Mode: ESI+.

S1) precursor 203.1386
98.0606[0.11] C5H8NO+
133.1014[0.05]
144.0653[0.14] C6H10NO3+
203.1389[1.00] C9H19N2O3+ (precursor)
Interpretation: Composition C9H19N2O3+; not identified further. Estimated probability 0.98. RT 22.4 min. Energy setting: 25.
Chance of each structure for C9H19N2O3 [M]+: C[N+](C)(C)CCCC(=O)NCC(=O)O (in silico) 0.09; C[N+](C)(C)CC(=O)NCCCC(=O)O (in silico) 0.05; CC(NC(=O)CC[N+](C)(C)C)C(=O)O (in silico) 0.03; something else 0.83

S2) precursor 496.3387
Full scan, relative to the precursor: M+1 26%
86.0966[0.08] C5H12N+
89.0598[0.05]
104.1071[0.66] C5H14NO+
133.0857[0.05]
184.0729[1.00] C5H15NO4P+
301.2415[0.05]
478.3272[0.13]
496.3393[0.42] C24H51NO7P+ (precursor)
Interpretation: lysophosphatidylcholine; LPC 16:0; C24H50NO7P; [M+H]+. RT 22.3 min. Energy setting: 25.

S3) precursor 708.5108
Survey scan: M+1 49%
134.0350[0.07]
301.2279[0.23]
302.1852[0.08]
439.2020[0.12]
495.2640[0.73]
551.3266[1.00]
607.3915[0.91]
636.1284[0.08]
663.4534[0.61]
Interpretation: No annotation. RT 22.3 min. Energy setting: 25.

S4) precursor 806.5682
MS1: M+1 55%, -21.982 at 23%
184.0730[1.00] C5H15NO4P+
806.5687[0.05] C46H81NO8P+ (precursor)
Interpretation: [M+H]+ of PC 38:6, C46H80NO8P. Estimated probability 0.96. RT 22.4 min. Energy setting: 25.

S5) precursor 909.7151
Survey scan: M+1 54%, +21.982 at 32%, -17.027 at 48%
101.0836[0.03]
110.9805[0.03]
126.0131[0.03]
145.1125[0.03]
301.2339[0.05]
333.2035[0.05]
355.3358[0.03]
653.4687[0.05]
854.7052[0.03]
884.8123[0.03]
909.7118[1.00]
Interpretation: Unknown. RT 22.3 min. Energy setting: 25.

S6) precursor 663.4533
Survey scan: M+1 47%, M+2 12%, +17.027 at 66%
341.3055[0.04]
342.3068[0.05]
439.2018[0.20]
495.2648[1.00] C30H40O4P+
551.3273[0.74] C34H48O4P+
607.3896[0.39] C38H56O4P+
663.4537[0.11] C42H64O4P+ (precursor)
Interpretation: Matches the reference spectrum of Tris(2,4-di-tert-butylphenyl)phosphate. Formula C42H63O4P, ion [M+H]+, structure CC(C)(C)c1ccc(OP(=O)(Oc2ccc(C(C)(C)C)cc2C(C)(C)C)Oc2ccc(C(C)(C)C)cc2C(C)(C)C)c(C(C)(C)C)c1. (Organic acids and derivatives > Organic phosphoric acids and derivatives) Possibly an in-source product of S3. RT 22.3 min. Energy setting: 25.

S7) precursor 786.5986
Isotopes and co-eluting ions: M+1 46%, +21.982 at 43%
86.0969[0.04] C5H12N+
184.0729[1.00] C5H15NO4P+
786.6049[0.06] C44H85NO8P+ (precursor)
Interpretation: Composition C44H85NO8P+; not identified further. Likely class: Glycerophospholipids. Estimated probability 1.00. RT 22.3 min. Energy setting: 25.

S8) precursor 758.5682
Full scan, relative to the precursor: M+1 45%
184.0729[1.00] C5H15NO4P+
758.5695[0.05] C42H81NO8P+ (precursor)
Interpretation: [M+H]+ of PC 34:2, C42H80NO8P. Estimated probability 0.99. RT 22.4 min. Energy setting: 25.

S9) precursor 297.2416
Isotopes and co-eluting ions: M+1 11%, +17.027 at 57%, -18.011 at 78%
81.0703[0.37] C6H9+
83.0859[0.12] C6H11+
95.0860[0.37] C7H11+
109.1015[0.17] C8H13+
121.0659[0.12] C8H9O+
121.1012[0.27] C9H13+
135.1165[0.14] C10H15+
149.0956[0.13] C10H13O+
155.1429[0.12] C10H19O+
169.1584[0.16] C11H21O+
243.2107[0.31] C18H27+
250.9387[0.13]
251.2355[0.15]
261.2202[0.26]
279.2313[1.00] C18H31O2+
Interpretation: Composition C18H33O3+; not identified further. Estimated probability 1.00. RT 22.3 min. Energy setting: 25.

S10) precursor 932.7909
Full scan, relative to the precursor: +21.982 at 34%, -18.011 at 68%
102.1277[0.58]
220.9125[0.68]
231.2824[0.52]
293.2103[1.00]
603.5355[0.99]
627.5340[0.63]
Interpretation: Unknown. RT 22.3 min. Energy setting: 25.

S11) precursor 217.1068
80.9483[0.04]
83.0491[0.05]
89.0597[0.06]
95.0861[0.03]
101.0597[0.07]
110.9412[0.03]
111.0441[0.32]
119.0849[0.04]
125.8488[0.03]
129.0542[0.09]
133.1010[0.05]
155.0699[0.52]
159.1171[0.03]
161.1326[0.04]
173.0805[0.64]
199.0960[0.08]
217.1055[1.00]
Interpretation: No confident match or formula. RT 22.3 min. Energy setting: 25.

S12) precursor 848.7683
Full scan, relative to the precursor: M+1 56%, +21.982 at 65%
81.0704[0.08] C6H9+
83.0858[0.05] C6H11+
85.1015[0.04] C6H13+
95.0858[0.10] C7H11+
109.1012[0.07] C8H13+
239.2364[0.07] C16H31O+
263.2355[0.04]
549.4869[0.12] C35H65O4+
551.5023[0.43] C35H67O4+
575.5021[1.00] C37H67O4+
577.5162[0.10]
Interpretation: Level 3: TG 50:2 | C53H98O6 | [M+NH4]+. RT 22.4 min. Energy setting: 25.

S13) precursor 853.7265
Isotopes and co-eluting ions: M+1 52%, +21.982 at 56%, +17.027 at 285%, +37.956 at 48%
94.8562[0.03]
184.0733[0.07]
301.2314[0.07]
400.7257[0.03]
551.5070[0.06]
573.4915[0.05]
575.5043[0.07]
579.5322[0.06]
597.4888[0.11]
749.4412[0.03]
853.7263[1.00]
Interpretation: Not annotated. RT 22.3 min. Energy setting: 25.

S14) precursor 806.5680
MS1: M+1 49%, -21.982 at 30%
86.0968[0.04] C5H12N+
184.0729[1.00] C5H15NO4P+
806.5643[0.04] C46H81NO8P+ (precursor)
Interpretation: [M+H]+ of PC 38:6, C46H80NO8P. Estimated probability 0.96. RT 22.3 min. Energy setting: 25.

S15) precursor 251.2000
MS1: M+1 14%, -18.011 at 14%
79.0547[0.14] C6H7+
81.0700[0.21] C6H9+
85.1015[0.13] C6H13+
93.0701[0.22] C7H9+
95.0859[0.28] C7H11+
99.0802[0.13] C6H11O+
107.0854[0.17] C8H11+
109.1012[0.23] C8H13+
113.0962[0.11] C7H13O+
119.0854[0.14] C9H11+
121.1010[0.23] C9H13+
127.1114[0.12] C8H15O+
133.1012[0.23] C10H13+
135.0809[0.18] C9H11O+
135.1169[0.16] C10H15+
145.1010[0.16]
147.1166[0.18] C11H15+
149.0957[0.23] C10H13O+
149.1323[0.18] C11H17+
167.1437[0.11] C11H19O+
172.0533[0.10]
173.1319[0.13] C13H17+
187.1471[0.10]
215.1794[0.29] C16H23+
229.7922[0.13]
233.1901[0.42] C16H25O+
241.9878[0.14]
251.2001[1.00] C16H27O2+ (precursor)
Interpretation: Composition C16H27O2+; not identified further. Estimated probability 1.00. RT 22.3 min. Energy setting: 25.

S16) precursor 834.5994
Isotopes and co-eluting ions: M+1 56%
86.0966[0.05] C5H12N+
184.0730[1.00] C5H15NO4P+
834.5953[0.07] C48H85NO8P+ (precursor)
Interpretation: [M+H]+ of PC 40:6, C48H84NO8P (rule-based lipid annotation). Only the total of carbons and double bonds is known. RT 22.4 min. Energy setting: 25.

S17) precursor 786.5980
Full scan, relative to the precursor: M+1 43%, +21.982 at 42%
86.0969[0.04] C5H12N+
184.0730[1.00] C5H15NO4P+
786.6060[0.05] C44H85NO8P+ (precursor)
Interpretation: [M+H]+ of PC 36:2, C44H84NO8P (rule-based lipid annotation). RT 22.4 min. Energy setting: 25.

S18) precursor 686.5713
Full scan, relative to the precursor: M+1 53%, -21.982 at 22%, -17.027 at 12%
83.0858[0.11] C6H11+
99.9426[0.10]
341.3035[1.00]
361.0242[0.13]
385.2751[0.09] C25H37O3+
431.0861[0.11]
442.7292[0.10]
651.5352[0.10] C43H71O4+
Interpretation: Level 3: DG 18:0_22:6 | C43H72O5 | [M+NH4]+. Chain lengths come from the fragments; sn-positions and double-bond positions are open. RT 22.4 min. Energy setting: 25.

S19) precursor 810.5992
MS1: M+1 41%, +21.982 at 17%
86.0968[0.06] C5H12N+
184.0729[1.00] C5H15NO4P+
810.5994[0.05] C46H85NO8P+ (precursor)
Interpretation: PC 38:4, C46H84NO8P, [M+H]+; phosphatidylcholine by its class-specific fragments. Only the total of carbons and double bonds is known. RT 22.4 min. Energy setting: 25.

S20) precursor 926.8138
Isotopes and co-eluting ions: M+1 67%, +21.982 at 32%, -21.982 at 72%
81.0702[0.24] C6H9+
95.0858[0.42] C7H11+
97.1014[0.17] C7H13+
109.1010[0.25] C8H13+
121.1012[0.17] C9H13+
123.1174[0.18] C9H15+
145.1010[0.16] C11H13+
293.2085[0.20]
301.2311[0.39]
337.2713[0.15]
339.2868[0.22]
392.0583[0.16]
477.6687[0.15]
502.7390[0.15]
577.5220[0.18] C37H69O4+
599.5014[0.69]
601.5164[0.35]
603.5291[0.24]
605.5446[0.34]
627.5302[0.50]
629.5535[1.00] C41H73O4+
653.5403[0.18] C42H71NO4+•
883.3707[0.15]
Interpretation: Lipid: TG 56:5 (C59H104O6, [M+NH4]+). RT 22.3 min. Energy setting: 25.

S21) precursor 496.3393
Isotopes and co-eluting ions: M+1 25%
89.0600[0.10]
90.9485[0.05]
104.1071[0.67] C5H14NO+
133.0856[0.05]
141.0936[0.05]
184.0728[1.00] C5H15NO4P+
478.3260[0.10]
496.3383[0.43] C24H51NO7P+ (precursor)
Interpretation: Fragments are those of a lysophosphatidylcholine. Mass fits LPC 16:0, C24H50NO7P, as [M+H]+. Branching and the place of the chain on the backbone are not determined. RT 22.4 min. Energy setting: 25.

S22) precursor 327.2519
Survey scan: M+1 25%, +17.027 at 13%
81.0705[0.20] C6H9+
83.0858[0.24] C6H11+
89.0598[0.57]
95.0856[0.37] C7H11+
97.1014[0.19] C7H13+
109.1009[0.29] C8H13+
110.9421[0.18]
113.0958[0.17] C7H13O+
123.1162[0.24] C9H15+
129.0542[0.20] C6H9O3+
129.8640[0.13]
133.0855[0.28]
137.1320[0.22] C10H17+
147.1167[0.13] C11H15+
149.1321[0.13] C11H17+
151.1472[0.13]
217.1949[0.26] C16H25+
235.2067[0.15] C16H27O+
269.0754[0.14]
271.2256[0.42]
301.2054[0.26]
301.2420[0.27]
327.2538[1.00] C19H35O4+ (precursor)
Interpretation: Composition C19H35O4+; not identified further. Estimated probability 0.98. RT 22.3 min. Energy setting: 25.

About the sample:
Source: Mus musculus
MS platform: Thermo Q Exactive Plus Orbitrap
Sample: method: positive mode, reversed phase C18; treatment: 24 h fasting, no NAC; genotype: wild type; material: liver; chromatography: Reversed phase; ACQUITY UPLC CSH C18 (100 x 2.1mm,1.7um)
Data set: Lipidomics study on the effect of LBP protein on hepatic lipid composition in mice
